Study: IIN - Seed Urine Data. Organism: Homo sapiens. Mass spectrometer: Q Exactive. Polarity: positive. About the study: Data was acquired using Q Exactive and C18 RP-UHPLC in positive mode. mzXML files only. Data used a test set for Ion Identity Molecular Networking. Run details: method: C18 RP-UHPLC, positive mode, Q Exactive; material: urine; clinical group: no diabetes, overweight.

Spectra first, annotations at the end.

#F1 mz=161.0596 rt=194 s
57.0703 = 0.07; 72.0810 = 0.08
76.0395 = 0.07; 79.0544 = 0.06 C6H7+ loss of C4H2O2
85.0649 = 0.03; 91.0541 = 0.03 C7H7+ loss of C3H2O2
98.0236 = 0.05; 100.0756 = 0.13
103.0542 = 0.05 C8H7+ loss of C2H2O2; 105.0334 = 0.15 C7H5O+ loss of C3H4O
105.0698 = 0.15 C8H9+ loss of C2O2; 118.0411 = 0.08
132.9695 = 0.07; 133.0647 = 0.83 C9H9O+ loss of CO
134.0680 = 0.04; 142.0861 = 0.04
150.9800 = 0.04; 161.0597 = 1.00 C10H9O2+ precursor
#F2 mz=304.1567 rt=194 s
81.0699 = 0.09 C6H9+; 107.0490 = 0.16 C7H7O+
119.0854 = 0.09 C9H11+; 121.1011 = 0.25 C9H13+
131.0854 = 0.25 C10H11+; 135.1166 = 0.13 C10H15+
145.1011 = 0.56 C11H13+; 149.0961 = 0.20 C10H13O+
163.1117 = 0.47 C11H15O+; 173.0960 = 0.28 C12H13O+
180.1018 = 0.19 C10H14NO2+; 181.1222 = 0.13 C11H17O2+
191.1065 = 1.00 C12H15O2+; 209.1171 = 0.85 C12H17O3+ loss of C2H9NOS
223.0789 = 0.13 C12H15O2S+ loss of C2H11NO2; 227.1278 = 0.50 C12H19O4+ loss of C2H7NS
287.1305 = 0.46 C14H23O4S+ loss of NH3; 304.1573 = 0.11 C14H26NO4S+ precursor
#F3 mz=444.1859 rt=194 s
85.0285 = 0.08 C4H5O2+; 97.0648 = 0.05 C6H9O+
127.0753 = 0.03; 137.0597 = 0.59 C8H9O2+
141.0182 = 0.16 C6H5O4+; 153.0546 = 0.03
161.0597 = 0.04; 165.0546 = 0.05 C9H9O3+
189.0909 = 0.11 C12H13O2+; 203.1066 = 0.06 C13H15O2+
207.1016 = 0.18 C12H15O3+; 208.1050 = 0.04
215.1068 = 0.14 C14H15O2+; 231.1018 = 0.04
233.1172 = 1.00 C14H17O3+; 234.1206 = 0.07
249.1119 = 0.06 C14H17O4+; 251.1276 = 0.38 C14H19O4+
#F4 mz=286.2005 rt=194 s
60.0812 = 0.09 C3H10N+; 83.0856 = 0.02
85.0285 = 1.00 C4H5O2+; 86.0317 = 0.02
97.1011 = 0.13 C7H13+; 125.0960 = 0.08 C8H13O+
143.1066 = 0.02; 144.1019 = 0.02
165.0545 = 0.02; 171.0651 = 0.02
191.1064 = 0.02; 207.1015 = 0.04
208.1046 = 0.02; 227.0596 = 0.02
227.1278 = 0.19 C12H19O4+ loss of C3H9N; 245.0695 = 0.06
263.0804 = 0.03; 286.2007 = 0.51 C15H28NO4+ precursor
#F5 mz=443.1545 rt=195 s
85.0285 = 0.21 C4H5O2+; 137.0597 = 0.31 C8H9O2+
141.0181 = 0.22 C6H5O4+; 149.0961 = 0.10 C10H13O+
153.0546 = 0.15 C8H9O3+; 165.0546 = 0.31 C9H9O3+
189.0909 = 0.23 C12H13O2+; 203.1065 = 0.30 C13H15O2+
207.1015 = 1.00 C12H15O3+; 211.0601 = 0.10 C10H11O5+
221.1172 = 0.20 C13H17O3+; 231.1015 = 0.22 C14H15O3+
233.1172 = 0.53 C14H17O3+; 249.1119 = 0.35 C14H17O4+
251.1275 = 0.19 C14H19O4+; 267.1223 = 0.19 C14H19O5+
407.1339 = 0.12 C20H23O9+ loss of 2 H2O; 425.1440 = 0.09 C20H25O10+ loss of H2O
#F6 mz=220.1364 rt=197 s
55.0547 = 0.15 C4H7+; 61.0110 = 0.21 C2H5S+
67.0546 = 0.05 C5H7+; 69.0337 = 0.05 C4H5O+
69.0701 = 0.03; 73.0287 = 0.02
79.0544 = 0.02; 81.0700 = 0.05 C6H9+
83.0856 = 0.22 C6H11+; 97.1012 = 0.73 C7H13+
98.1044 = 0.02; 107.0854 = 0.09 C8H11+
115.0576 = 0.07 C6H11S+; 125.0960 = 1.00 C8H13O+ loss of C2H9NOS
126.0993 = 0.03; 143.1066 = 0.28 C8H15O2+ loss of C2H7NS
203.1099 = 0.87 C10H19O2S+ loss of NH3; 204.1133 = 0.04
#F7 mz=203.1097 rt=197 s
55.0183 = 0.04 C3H3O+; 55.0547 = 0.45 C4H7+
61.0111 = 0.32 C2H5S+; 67.0545 = 0.08 C5H7+
69.0338 = 0.09 C4H5O+; 69.0702 = 0.08 C5H9+
73.0286 = 0.04 C3H5O2+; 79.0544 = 0.07 C6H7+
81.0700 = 0.11 C6H9+; 83.0856 = 0.43 C6H11+
97.1012 = 1.00 C7H13+; 98.1044 = 0.04
107.0855 = 0.15 C8H11+ loss of C2H8O2S; 115.0576 = 0.07 C6H11S+ loss of C4H8O2
125.0960 = 0.56 C8H13O+ loss of C2H6OS; 126.0994 = 0.03
143.1067 = 0.09 C8H15O2+ loss of C2H4S; 203.1093 = 0.04 C10H19O2S+ precursor
#F8 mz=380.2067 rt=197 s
60.0812 = 0.15 C3H10N+; 85.0285 = 1.00 C4H5O2+
109.1012 = 0.16 C8H13+; 117.0697 = 0.06 C9H9+
121.0647 = 0.07 C8H9O+; 145.1012 = 0.26 C11H13+
147.1167 = 0.06 C11H15+; 169.1221 = 0.10 C10H17O2+
173.0959 = 0.15 C12H13O+; 191.1065 = 0.22 C12H15O2+
267.1741 = 0.13 C19H23O+; 275.1273 = 0.74 C16H19O4+
276.1303 = 0.05; 285.1842 = 0.05 C19H25O2+ loss of CH5NO4
331.1900 = 0.13; 332.1933 = 0.06
345.2065 = 0.10; 380.2071 = 0.92 C20H30NO6+ precursor
#F9 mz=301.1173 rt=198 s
67.0545 = 0.02; 81.0699 = 0.03
85.0285 = 0.08 C4H5O2+; 93.0697 = 0.03
97.1010 = 0.04; 159.0766 = 0.04 C6H11N2O3+
210.0908 = 0.03; 212.1109 = 0.03
227.0828 = 0.09; 227.1178 = 0.18 C14H15N2O+ loss of C2H2O3
240.0888 = 0.07; 241.0964 = 0.05 C14H13N2O2+ loss of C2H4O2
255.1125 = 1.00 C15H15N2O2+ loss of CH2O2; 256.0924 = 0.06
256.1201 = 0.05; 257.1282 = 0.03
283.1072 = 0.07 C16H15N2O3+ loss of H2O; 301.1175 = 0.12 C16H17N2O4+ precursor
#F10 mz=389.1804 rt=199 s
67.0546 = 0.08 C5H7+; 69.0702 = 0.05 C5H9+
71.0858 = 0.09 C5H11+; 79.0543 = 0.11 C6H7+
81.0700 = 0.15 C6H9+; 93.0698 = 0.23 C7H9+
95.0855 = 0.06 C7H11+; 99.0804 = 0.15 C6H11O+
107.0855 = 0.15 C8H11+; 121.1011 = 0.09 C9H13+
135.1166 = 0.12 C10H15+; 149.1325 = 1.00 C11H17+
150.1358 = 0.06; 159.1168 = 0.06 C12H15+
167.1430 = 0.10 C11H19O+; 177.1273 = 0.13 C12H17O+
195.1378 = 0.14 C12H19O2+; 213.1486 = 0.09 C12H21O3+
#F11 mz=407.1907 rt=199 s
67.0545 = 0.07 C5H7+; 69.0701 = 0.06 C5H9+
71.0858 = 0.06 C5H11+; 79.0544 = 0.08 C6H7+
81.0700 = 0.11 C6H9+; 93.0699 = 0.18 C7H9+
99.0804 = 0.09 C6H11O+; 107.0855 = 0.14 C8H11+
111.0440 = 0.06 C6H7O2+; 121.1011 = 0.09 C9H13+
135.1167 = 0.10 C10H15+; 149.1325 = 1.00 C11H17+
150.1358 = 0.07; 159.1168 = 0.06 C12H15+
167.1430 = 0.11 C11H19O+; 177.1273 = 0.15 C12H17O+
195.1378 = 0.20 C12H19O2+; 213.1484 = 0.13 C12H21O3+
#F12 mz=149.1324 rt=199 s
55.0548 = 0.03 C4H7+ loss of C7H10; 67.0545 = 0.16 C5H7+ loss of C6H10
69.0702 = 0.11 C5H9+ loss of C6H8; 79.0544 = 0.33 C6H7+ loss of C5H10
81.0700 = 0.41 C6H9+ loss of C5H8; 83.0857 = 0.05 C6H11+ loss of C5H6
86.0601 = 0.22; 91.0542 = 0.06 C7H7+ loss of C4H10
93.0699 = 0.67 C7H9+ loss of C4H8; 95.0855 = 0.06 C7H11+ loss of C4H6
105.0334 = 0.04; 107.0855 = 0.55 C8H11+ loss of C3H6
108.0442 = 0.07; 108.0885 = 0.04
121.0283 = 0.06; 121.1011 = 0.26 C9H13+ loss of C2H4
126.0548 = 0.10; 149.1325 = 1.00 C11H17+ precursor
#F13 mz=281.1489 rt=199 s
82.0652 = 0.03; 84.0808 = 0.05 C5H10N+
130.0863 = 0.04 C6H12NO2+; 134.0963 = 1.00 C9H12N+
135.0997 = 0.04; 148.1120 = 0.67 C10H14N+
149.1156 = 0.03; 175.1229 = 0.15 C11H15N2+
176.1069 = 0.44 C11H14NO+; 177.1102 = 0.02
193.1335 = 0.05 C11H17N2O+ loss of C3H4O3; 197.1283 = 0.16 C10H17N2O2+ loss of C4H4O2
211.1440 = 0.20 C11H19N2O2+ loss of C3H2O2; 221.1285 = 0.06 C12H17N2O2+ loss of C2H4O2
239.1389 = 0.30 C12H19N2O3+ loss of C2H2O; 253.1543 = 0.36 C13H21N2O3+ loss of CO
263.1386 = 0.03; 281.1489 = 0.07 C14H21N2O4+ precursor
#F14 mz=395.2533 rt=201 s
61.0401 = 0.03; 72.0445 = 0.02
84.0807 = 0.02; 100.0755 = 1.00 C5H10NO+
101.0787 = 0.02; 108.0475 = 0.02
129.1017 = 0.02; 141.0181 = 0.03
168.1380 = 0.05 C10H18NO+; 169.1334 = 0.76 C9H17N2O+
170.1369 = 0.04; 178.0865 = 0.02
191.1065 = 0.05 C12H15O2+; 269.1496 = 0.02
278.1740 = 0.04 C16H24NO3+; 377.2431 = 0.32 C21H33N2O4+ loss of H2O
378.2475 = 0.04; 395.2538 = 0.18 C21H35N2O5+ precursor
#F15 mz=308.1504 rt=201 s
67.0545 = 0.23 C5H7+; 81.0699 = 0.56 C6H9+
84.0443 = 0.06 C4H6NO+; 85.0284 = 0.07 C4H5O2+
88.0393 = 0.07 C3H6NO2+; 123.1167 = 1.00 C9H15+
124.1202 = 0.04; 130.0498 = 0.18 C5H8NO3+
137.0596 = 0.11 C8H9O2+; 141.1272 = 0.83 C9H17O+
142.1308 = 0.04; 179.0158 = 0.09
187.1327 = 0.04; 233.1171 = 0.06
244.1112 = 0.04; 249.1095 = 0.20
291.1242 = 0.10; 308.1507 = 0.07 C13H26NO5S+ precursor
#F16 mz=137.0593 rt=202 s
55.0184 = 0.20 C3H3O+ loss of C5H6O; 67.0545 = 0.44 C5H7+ loss of C3H2O2
79.0544 = 0.17 C6H7+ loss of C2H2O2; 81.0700 = 0.79 C6H9+ loss of C2O2
82.0653 = 0.22; 83.0491 = 0.24 C5H7O+ loss of C3H2O
91.0541 = 0.77 C7H7+ loss of CH2O2; 93.0699 = 0.30 C7H9+ loss of CO2
95.0491 = 0.33 C6H7O+ loss of C2H2O; 95.0854 = 0.74
96.0442 = 0.29; 109.0647 = 0.37 C7H9O+ loss of CO
109.1013 = 0.21; 110.0600 = 0.48
119.0855 = 0.20; 120.0444 = 0.21
122.0358 = 0.12 C7H6O2+•; 137.0596 = 1.00 C8H9O2+ precursor
#F17 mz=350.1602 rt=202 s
60.0812 = 0.03; 75.0263 = 0.03
77.0057 = 0.03; 81.0699 = 0.03
85.0284 = 1.00 C4H5O2+; 94.0318 = 0.03
131.0494 = 0.02; 145.1009 = 0.06 C11H13+
159.0440 = 0.16 C10H7O2+; 177.0544 = 0.04
182.0961 = 0.04 C13H12N+; 189.0544 = 0.62 C11H9O3+
190.0581 = 0.04; 207.0650 = 0.06 C11H11O4+
228.1015 = 0.06 C14H14NO2+; 291.0854 = 0.49 C15H15O6+ loss of C3H9N
292.0896 = 0.04; 350.1598 = 0.23 C18H24NO6+ precursor
#F18 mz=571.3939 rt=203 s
60.0811 = 0.06 C3H10N+; 85.0284 = 0.48 C4H5O2+
97.1011 = 0.04; 125.0959 = 0.02
144.1016 = 0.02; 227.1277 = 0.11 C12H19O4+
286.2005 = 1.00 C15H28NO4+; 287.2038 = 0.08
#F19 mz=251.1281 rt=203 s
133.1012 = 0.25 C10H13+; 135.0801 = 0.45 C9H11O+
137.0596 = 0.66 C8H9O2+; 145.1008 = 0.27 C11H13+
147.0802 = 0.98 C10H11O+; 149.0596 = 0.40 C9H9O2+
149.0959 = 0.32 C10H13O+; 151.0750 = 0.26 C9H11O2+
167.0701 = 0.34 C9H11O3+ loss of C5H8O; 173.0959 = 0.32 C12H13O+ loss of C2H6O3
187.1116 = 0.31 C13H15O+ loss of CH2O2 + H2O; 191.1063 = 0.55 C12H15O2+ loss of C2H4O2
193.0858 = 0.92 C11H13O3+ loss of C3H6O; 195.0647 = 0.31 C10H11O4+ loss of C4H8
205.1222 = 0.45 C13H17O2+ loss of CH2O2; 208.0490 = 0.77
233.1165 = 0.40 C14H17O3+ loss of H2O; 251.1264 = 1.00 C14H19O4+ precursor
#F20 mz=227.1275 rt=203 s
67.0545 = 0.06 C5H7+; 79.0543 = 0.09 C6H7+
81.0335 = 0.11 C5H5O+; 81.0699 = 0.56 C6H9+
85.0284 = 1.00 C4H5O2+; 107.0854 = 0.06 C8H11+
109.0647 = 0.12 C7H9O+; 121.1010 = 0.19 C9H13+
127.0388 = 0.11 C6H7O3+; 129.0544 = 0.11 C6H9O3+ loss of C6H10O
131.0853 = 0.08 C10H11+ loss of C2H8O4; 145.1010 = 0.12 C11H13+ loss of CH6O4
149.0960 = 0.24 C10H13O+ loss of C2H6O3; 163.1116 = 0.12 C11H15O+ loss of CH2O2 + H2O
167.0701 = 0.18 C9H11O3+ loss of C3H8O; 167.1065 = 0.10 C10H15O2+ loss of C2H4O2
191.1064 = 0.09 C12H15O2+ loss of 2 H2O; 209.1170 = 0.24 C12H17O3+ loss of H2O

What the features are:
F1 (161.0596): The ion is C10H9O2+. (p = 1.00).
Ranked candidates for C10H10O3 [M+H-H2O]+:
  4-Methoxycinnamic acid, COc1ccc(C=CC(=O)O)cc1: 0.28
  Methyl 4-hydroxycinnamate, COC(=O)C=Cc1ccc(O)cc1: 0.04
  other: 0.68
F2 (304.1567): Precursor ion composition C14H26NO4S+; no structure assigned.
F3 (444.1859): Likely formula C20H26O10 ([M+NH4]+, ion C20H30NO10+). Likely class: Organooxygen compounds.
Ranked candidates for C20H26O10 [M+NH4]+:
  delta-CEHC glucuronide, Cc1cc(OC2OC(C(=O)O)C(O)C(O)C2O)cc2c1OC(C)(CCC(=O)O)CC2: 0.14
  other: 0.86
F4 (286.2005): The ion is C15H28NO4+. (p = 1.00)
F5 (443.1545): The ion is C20H27O11+. (p = 0.99)
F6 (220.1364): The ion is C10H22NO2S+. Likely class: Lactones.
F7 (203.1097): The ion is C10H19O2S+.
F8 (380.2067): Likely formula C20H29NO6 ([M+H]+, ion C20H30NO6+). Likely class: Fatty Acyls.
Ranked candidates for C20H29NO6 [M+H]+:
  CC(Cc1ccc(C(C)C(=O)O)cc1)C(=O)OC(CC(=O)[O-])C[N+](C)(C)C (in silico): 0.12
  CC(Cc1ccc(C(C)C(=O)OC(CC(=O)[O-])C[N+](C)(C)C)cc1)C(=O)O (in silico): 0.06
  other: 0.82
F9 (301.1173): Likely formula C16H16N2O4 ([M+H]+, ion C16H17N2O4+). (p = 0.79).
Ranked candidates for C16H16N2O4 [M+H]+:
  C=CC1=C(C)C(=CC2=C(C)C(=CCC(=O)O)C(=O)N2)NC1=O (in silico): 0.05
  C=CC1=C(C)C(=O)NC1=CC1=C(C)C(=CCC(=O)O)C(=O)N1 (in silico): 0.05
  other: 0.90
F10 (389.1804): The ion is C18H29O9+.
F11 (407.1907): Likely formula C18H30O10 ([M+H]+, ion C18H31O10+).
F12 (149.1324): The ion is C11H17+. (p = 1.00)
F13 (281.1489): Likely formula C14H20N2O4 ([M+H]+, ion C14H21N2O4+). Likely class: Carboxylic acids and derivatives. (p = 0.72).
Ranked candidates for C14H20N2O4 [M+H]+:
  CC(=O)NC(CCCCn1c(C)ccc1C=O)C(=O)O (in silico): 0.14
  CC(=O)NC1C=CC(CCC(NC(C)=O)C(=O)O)C=C1: 0.09
  CC(=O)NC(CCCCn1cccc1C(C)=O)C(=O)O (in silico): 0.04
  other: 0.73
F14 (395.2533): Best ion formula, uncertain: C21H35N2O5+.
F15 (308.1504): Likely formula C13H25NO5S ([M+H]+, ion C13H26NO5S+). (p = 0.92)
F16 (137.0593): The ion is C8H9O2+. Possibly formed in the source. (p = 1.00)
F17 (350.1602): The ion is C18H24NO6+. (p = 0.92)
F18 (571.3939): The ion is C30H55N2O8+. Likely class: Fatty Acyls. (p = 0.97)
F19 (251.1281): The ion is C14H19O4+. (p = 1.00)
F20 (227.1275): The ion is C12H19O4+. Possibly formed in the source. (p = 1.00)
